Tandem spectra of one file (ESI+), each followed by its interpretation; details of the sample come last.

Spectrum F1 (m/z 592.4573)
W ≤ 5 %: 574.447 [C32H64NO5S+ (loss of H2O)], 320.224, 252.268, 123.117, 109.101 [C8H13+], 97.101, 95.086 [C7H11+], 83.086, 81.070, 69.070, 57.070 | M 5–25 %: 556.436 [C32H62NO4S+ (loss of 2 H2O)], 124.006 [C2H6NO3S+] | S 25–60 %: 352.250 [C17H38NO4S+] | VS > 60 %: 334.240 [C17H36NO3S+]
ID: Ion C32H66NO6S+, likely [M+H]+ of C32H65NO6S; structure open. Class: Fatty Acyls. Retention time: 17.7 min.
Candidates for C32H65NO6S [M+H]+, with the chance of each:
  0.23 CC(C)CCCCCCCCCCCC(O)C(CS(=O)(=O)O)NC(=O)C(O)CCCCCCCCCCC(C)C
  0.03 CCCCCCCCCCCCCCC(O)C(CS(=O)(=O)O)NC(=O)C(O)CCCCCCCCCCCCC
  0.74 something else

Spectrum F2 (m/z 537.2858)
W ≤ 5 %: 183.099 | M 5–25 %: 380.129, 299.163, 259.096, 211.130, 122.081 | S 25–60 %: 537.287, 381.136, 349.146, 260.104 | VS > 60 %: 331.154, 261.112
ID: No confident match or formula. Retention time: 17.8 min.

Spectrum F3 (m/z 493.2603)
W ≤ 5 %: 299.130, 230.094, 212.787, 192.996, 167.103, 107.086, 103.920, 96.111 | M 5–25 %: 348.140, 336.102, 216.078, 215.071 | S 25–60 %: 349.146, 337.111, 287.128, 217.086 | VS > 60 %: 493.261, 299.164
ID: No annotation. Retention time: 17.8 min.

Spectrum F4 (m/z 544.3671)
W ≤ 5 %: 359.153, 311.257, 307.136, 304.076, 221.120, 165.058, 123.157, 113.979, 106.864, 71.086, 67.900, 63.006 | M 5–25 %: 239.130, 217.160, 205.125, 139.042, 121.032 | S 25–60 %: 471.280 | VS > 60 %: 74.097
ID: Unassigned. Retention time: 17.8 min.

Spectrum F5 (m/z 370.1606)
W ≤ 5 %: 137.096, 119.085, 67.055 | M 5–25 %: 173.117 [C9H17O3+], 155.106 [C9H15O2+] | S 25–60 %: 109.101 [C8H13+] | VS > 60 %: 229.143 [C12H21O4+]
ID: Ion formula C14H29NO8P+; adduct and structure open. Class: Glycerophospholipids. Retention time: 17.8 min.

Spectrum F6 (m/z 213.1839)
W ≤ 5 %: 88.076 | M 5–25 %: 137.132 [C10H17+ (loss of C3H8O2)], 135.116 [C10H15+ (loss of C3H10O2)], 123.116 [C9H15+ (loss of C4H10O2)], 121.101, 109.101 [C8H13+], 107.085 [C8H11+], 99.080 [C6H11O+], 97.101 [C7H13+], 93.070 [C7H9+], 85.065 [C5H9O+], 83.086 [C6H11+], 71.050 [C4H7O+], 69.070 [C5H9+], 67.055 [C5H7+], 57.070 [C4H9+], 57.034 [C3H5O+], 55.055 [C4H7+] | S 25–60 %: 177.163 [C13H21+ (loss of 2 H2O)], 95.086 [C7H11+], 81.070 [C6H9+] | VS > 60 %: 213.184 [C13H25O2+ (precursor)]
ID: Ion C13H25O2+, likely [M+H]+ of C13H24O2; structure open. Retention time: 17.8 min.

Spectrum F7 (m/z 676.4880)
W ≤ 5 %: 311.257 [C19H35O3+], 299.258 [C18H35O3+], 55.055 [C4H7+] | M 5–25 %: 280.263 [C18H34NO+], 237.221 [C16H29O+], 184.073 [C5H15NO4P+], 137.132 [C10H17+], 135.116 [C10H15+], 123.117 [C9H15+], 121.101 [C9H13+], 111.117 [C8H15+], 109.101 [C8H13+], 97.101 [C7H13+], 95.086 [C7H11+], 85.101 [C6H13+], 83.086 [C6H11+], 81.070 [C6H9+], 71.086 [C5H11+], 69.070 [C5H9+], 67.055 [C5H7+], 57.070 [C4H9+] | VS > 60 %: 535.471 [C34H63O4+]
ID: Ion formula C36H71NO8P+; adduct and structure open. Retention time: 17.9 min.

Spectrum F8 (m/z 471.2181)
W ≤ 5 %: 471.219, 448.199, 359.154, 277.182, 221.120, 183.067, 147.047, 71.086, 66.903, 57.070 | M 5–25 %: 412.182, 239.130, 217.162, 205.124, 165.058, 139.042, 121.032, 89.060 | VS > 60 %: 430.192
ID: Unknown. Retention time: 17.9 min.

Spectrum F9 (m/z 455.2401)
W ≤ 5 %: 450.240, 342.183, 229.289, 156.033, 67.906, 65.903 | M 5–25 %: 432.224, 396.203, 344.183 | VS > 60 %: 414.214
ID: Unassigned. Retention time: 17.9 min.

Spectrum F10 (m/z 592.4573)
W ≤ 5 %: 574.447 [C32H64NO5S+ (loss of H2O)], 252.268, 123.117, 109.101, 97.101, 95.086, 83.086, 81.070, 69.070, 57.070 | M 5–25 %: 556.437 [C32H62NO4S+ (loss of 2 H2O)], 124.006 [C2H6NO3S+] | S 25–60 %: 352.250 [C17H38NO4S+] | VS > 60 %: 334.240 [C17H36NO3S+]
ID: Ion C32H66NO6S+, likely [M+H]+ of C32H65NO6S; structure open. Class: Fatty Acyls. Retention time: 17.9 min.
Candidates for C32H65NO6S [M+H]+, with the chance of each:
  0.23 CC(C)CCCCCCCCCCCC(O)C(CS(=O)(=O)O)NC(=O)C(O)CCCCCCCCCCC(C)C
  0.03 CCCCCCCCCCCCCCC(O)C(CS(=O)(=O)O)NC(=O)C(O)CCCCCCCCCCCCC
  0.74 something else

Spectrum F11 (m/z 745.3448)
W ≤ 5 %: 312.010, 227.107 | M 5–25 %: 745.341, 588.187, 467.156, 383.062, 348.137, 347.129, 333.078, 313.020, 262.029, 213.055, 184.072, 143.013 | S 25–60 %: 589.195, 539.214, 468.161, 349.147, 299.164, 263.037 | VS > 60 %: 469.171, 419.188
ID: No confident match or formula. Retention time: 18.0 min.

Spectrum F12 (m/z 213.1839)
M 5–25 %: 195.174 [C13H23O+ (loss of H2O)], 195.138, 149.132 [C11H17+ (loss of C2H8O2)], 137.132 [C10H17+ (loss of C3H8O2)], 135.117 [C10H15+ (loss of C3H10O2)], 107.085 [C8H11+], 99.080 [C6H11O+], 97.101 [C7H13+], 93.070 [C7H9+], 83.086 [C6H11+], 71.049 [C4H7O+], 69.070 [C5H9+], 67.055 [C5H7+], 57.034 [C3H5O+] | S 25–60 %: 177.163 [C13H21+ (loss of 2 H2O)], 121.101, 109.101 [C8H13+], 95.086 [C7H11+], 85.065 [C5H9O+], 81.070 [C6H9+], 57.070 [C4H9+] | VS > 60 %: 213.184 [C13H25O2+ (precursor)]
ID: Ion C13H25O2+, likely [M+H]+ of C13H24O2; structure open. Retention time: 18.0 min.

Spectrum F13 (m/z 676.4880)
W ≤ 5 %: 311.257 [C19H35O3+], 299.255, 55.055 [C4H7+] | M 5–25 %: 280.263 [C18H34NO+], 237.220 [C16H29O+], 184.073 [C5H15NO4P+], 137.132 [C10H17+], 135.116 [C10H15+], 123.117 [C9H15+], 121.101 [C9H13+], 111.117 [C8H15+], 109.101 [C8H13+], 97.101 [C7H13+], 85.101 [C6H13+], 83.086 [C6H11+], 81.070 [C6H9+], 71.086 [C5H11+], 69.070 [C5H9+], 67.055 [C5H7+], 57.070 [C4H9+] | S 25–60 %: 95.086 [C7H11+] | VS > 60 %: 535.470 [C34H63O4+]
ID: Ion formula C36H71NO8P+; adduct and structure open. Class: Glycerophospholipids. Retention time: 18.0 min.

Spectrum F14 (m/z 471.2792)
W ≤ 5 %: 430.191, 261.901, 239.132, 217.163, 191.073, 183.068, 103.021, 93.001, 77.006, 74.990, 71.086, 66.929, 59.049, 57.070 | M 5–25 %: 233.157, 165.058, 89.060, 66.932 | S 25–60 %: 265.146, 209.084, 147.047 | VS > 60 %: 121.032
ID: No annotation. Retention time: 18.1 min.

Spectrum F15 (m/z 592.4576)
W ≤ 5 %: 574.447, 252.267, 240.231, 123.116, 109.101 [C8H13+], 97.101, 95.086 [C7H11+], 83.086, 81.070, 69.070 | M 5–25 %: 556.437 [C32H62NO4S+ (loss of 2 H2O)], 124.006 [C2H6NO3S+] | S 25–60 %: 352.250 [C17H38NO4S+] | VS > 60 %: 334.239 [C17H36NO3S+]
ID: Ion C32H66NO6S+, likely [M+H]+ of C32H65NO6S; structure open. Retention time: 18.1 min.
Candidates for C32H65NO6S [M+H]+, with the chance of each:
  0.23 CC(C)CCCCCCCCCCCC(O)C(CS(=O)(=O)O)NC(=O)C(O)CCCCCCCCCCC(C)C
  0.03 CCCCCCCCCCCCCCC(O)C(CS(=O)(=O)O)NC(=O)C(O)CCCCCCCCCCCCC
  0.74 something else

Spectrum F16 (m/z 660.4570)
W ≤ 5 %: 266.245, 201.800, 107.085 [C8H11+], 67.906 | M 5–25 %: 297.244, 205.194 [C15H25+], 149.132 [C11H17+], 135.116 [C10H15+], 123.117 [C9H15+], 121.101 [C9H13+], 109.101 [C8H13+], 97.101 [C7H13+], 97.065 [C6H9O+], 95.086 [C7H11+], 93.070 [C7H9+], 83.086 [C6H11+], 81.070 [C6H9+], 69.070 [C5H9+], 67.055 [C5H7+], 57.071 [C4H9+] | S 25–60 %: 184.072 [C5H15NO4P+] | VS > 60 %: 519.439 [C33H59O4+]
ID: Ion formula C35H67NO8P+; adduct and structure open. Class: Glycerophospholipids. Retention time: 18.1 min.

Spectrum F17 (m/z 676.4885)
W ≤ 5 %: 299.257 [C18H35O3+], 219.209 | M 5–25 %: 280.263 [C18H34NO+], 237.221 [C16H29O+], 184.073 [C5H15NO4P+], 137.132 [C10H17+], 135.116 [C10H15+], 125.132 [C9H17+], 123.117 [C9H15+], 121.101 [C9H13+], 111.117 [C8H15+], 109.101 [C8H13+], 97.101 [C7H13+], 85.101 [C6H13+], 83.086 [C6H11+], 81.070 [C6H9+], 71.086 [C5H11+], 69.070 [C5H9+], 67.055 [C5H7+], 57.070 [C4H9+] | S 25–60 %: 95.086 [C7H11+] | VS > 60 %: 535.471 [C34H63O4+]
ID: Ion formula C36H71NO8P+; adduct and structure open. Retention time: 18.2 min.

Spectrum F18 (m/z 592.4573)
W ≤ 5 %: 252.268, 240.231, 123.117, 97.101, 95.086 [C7H11+], 83.086, 81.070, 69.070, 57.070 | M 5–25 %: 574.447 [C32H64NO5S+ (loss of H2O)], 556.437 [C32H62NO4S+ (loss of 2 H2O)], 124.006 [C2H6NO3S+], 109.101 [C8H13+] | S 25–60 %: 352.250 [C17H38NO4S+] | VS > 60 %: 334.240 [C17H36NO3S+]
ID: Ion C32H66NO6S+, likely [M+H]+ of C32H65NO6S; structure open. Class: Fatty Acyls. Retention time: 18.3 min.
Candidates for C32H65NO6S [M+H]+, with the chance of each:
  0.23 CC(C)CCCCCCCCCCCC(O)C(CS(=O)(=O)O)NC(=O)C(O)CCCCCCCCCCC(C)C
  0.03 CCCCCCCCCCCCCCC(O)C(CS(=O)(=O)O)NC(=O)C(O)CCCCCCCCCCCCC
  0.74 something else

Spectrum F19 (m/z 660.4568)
W ≤ 5 %: 420.380, 67.054 [C5H7+], 57.070 [C4H9+], 55.055 | M 5–25 %: 297.242 [C18H33O3+], 266.248 [C17H32NO+], 205.195 [C15H25+], 149.132 [C11H17+], 135.117 [C10H15+], 123.117 [C9H15+], 121.101 [C9H13+], 109.101 [C8H13+], 107.086 [C8H11+], 97.101 [C7H13+], 97.065 [C6H9O+], 95.086 [C7H11+], 93.070 [C7H9+], 83.086 [C6H11+], 81.070 [C6H9+], 69.070 [C5H9+] | S 25–60 %: 184.073 [C5H15NO4P+] | VS > 60 %: 519.439 [C33H59O4+]
ID: Ion formula C35H67NO8P+; adduct and structure open. Class: Glycerophospholipids. Retention time: 18.3 min.

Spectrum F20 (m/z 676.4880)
W ≤ 5 %: 280.261, 219.210 [C16H27+], 151.148 [C11H19+], 125.132 [C9H17+] | M 5–25 %: 237.220 [C16H29O+], 184.073 [C5H15NO4P+], 137.132 [C10H17+], 135.116 [C10H15+], 123.117 [C9H15+], 121.101 [C9H13+], 111.117 [C8H15+], 109.101 [C8H13+], 97.101 [C7H13+], 95.086 [C7H11+], 85.101 [C6H13+], 83.086 [C6H11+], 81.070 [C6H9+], 71.086 [C5H11+], 69.070 [C5H9+], 67.055 [C5H7+], 57.070 [C4H9+] | VS > 60 %: 535.470 [C34H63O4+]
ID: Ion formula C36H71NO8P+; adduct and structure open. Retention time: 18.4 min.

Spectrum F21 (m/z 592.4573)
W ≤ 5 %: 574.448 [C32H64NO5S+ (loss of H2O)], 252.268, 123.116, 109.101 [C8H13+], 97.101, 95.086 [C7H11+], 83.086, 81.070, 69.070, 57.070 | M 5–25 %: 556.437 [C32H62NO4S+ (loss of 2 H2O)], 124.006 [C2H6NO3S+] | S 25–60 %: 352.250 [C17H38NO4S+] | VS > 60 %: 334.239 [C17H36NO3S+]
ID: Ion C32H66NO6S+, likely [M+H]+ of C32H65NO6S; structure open. Class: Fatty Acyls. Retention time: 18.4 min.
Candidates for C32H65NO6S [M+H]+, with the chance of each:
  0.23 CC(C)CCCCCCCCCCCC(O)C(CS(=O)(=O)O)NC(=O)C(O)CCCCCCCCCCC(C)C
  0.03 CCCCCCCCCCCCCCC(O)C(CS(=O)(=O)O)NC(=O)C(O)CCCCCCCCCCCCC
  0.74 something else

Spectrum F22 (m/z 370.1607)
W ≤ 5 %: 352.153, 279.300, 137.096, 103.039, 95.085, 67.055 | M 5–25 %: 173.117 [C9H17O3+], 155.106 [C9H15O2+] | S 25–60 %: 109.101 [C8H13+] | VS > 60 %: 229.143 [C12H21O4+]
ID: Ion formula C14H29NO8P+; adduct and structure open. Class: Glycerophospholipids. Retention time: 18.5 min.

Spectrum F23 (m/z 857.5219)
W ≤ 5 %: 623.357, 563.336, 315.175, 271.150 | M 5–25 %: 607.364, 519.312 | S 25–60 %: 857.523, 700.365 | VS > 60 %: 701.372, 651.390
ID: Not annotated. Retention time: 18.6 min.

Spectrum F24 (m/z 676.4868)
W ≤ 5 %: 311.256, 219.210 [C16H27+], 125.132 [C9H17+] | M 5–25 %: 280.262 [C18H34NO+], 237.220 [C16H29O+], 184.073 [C5H15NO4P+], 137.132 [C10H17+], 135.116 [C10H15+], 123.117 [C9H15+], 121.101 [C9H13+], 111.117 [C8H15+], 109.101 [C8H13+], 97.101 [C7H13+], 95.086 [C7H11+], 85.101 [C6H13+], 83.086 [C6H11+], 81.070 [C6H9+], 71.086 [C5H11+], 69.070 [C5H9+], 67.055 [C5H7+], 57.070 [C4H9+] | VS > 60 %: 535.470 [C34H63O4+]
ID: Ion formula C36H71NO8P+; adduct and structure open. Class: Glycerophospholipids. Retention time: 18.6 min.

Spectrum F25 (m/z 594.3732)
W ≤ 5 %: 69.070 [C5H9+], 67.055, 57.070 [C4H9+] | M 5–25 %: 576.447, 558.442, 353.253, 352.250, 173.117 [C9H17O3+], 126.002, 109.101 [C8H13+], 97.101 [C7H13+], 95.086 [C7H11+], 83.086 [C6H11+], 81.070 [C6H9+], 66.897 | S 25–60 %: 453.355 [C27H49O5+], 354.249, 335.242 [C17H35O6+], 334.239, 184.073 [C5H15NO4P+], 124.006 | VS > 60 %: 336.238 [C16H34NO6+]
ID: Ion formula C29H57NO9P+; adduct and structure open. Class: Glycerophospholipids. Retention time: 18.6 min.

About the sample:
Organism or sample type: Loktanella acticola
Acquired on: Q Exactive Plus
Preparation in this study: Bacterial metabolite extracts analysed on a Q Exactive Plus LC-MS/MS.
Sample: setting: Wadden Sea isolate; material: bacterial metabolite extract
Data set: microbeMASST submission MPI Bremen
Keywords: Bacteria, Metabolite extract
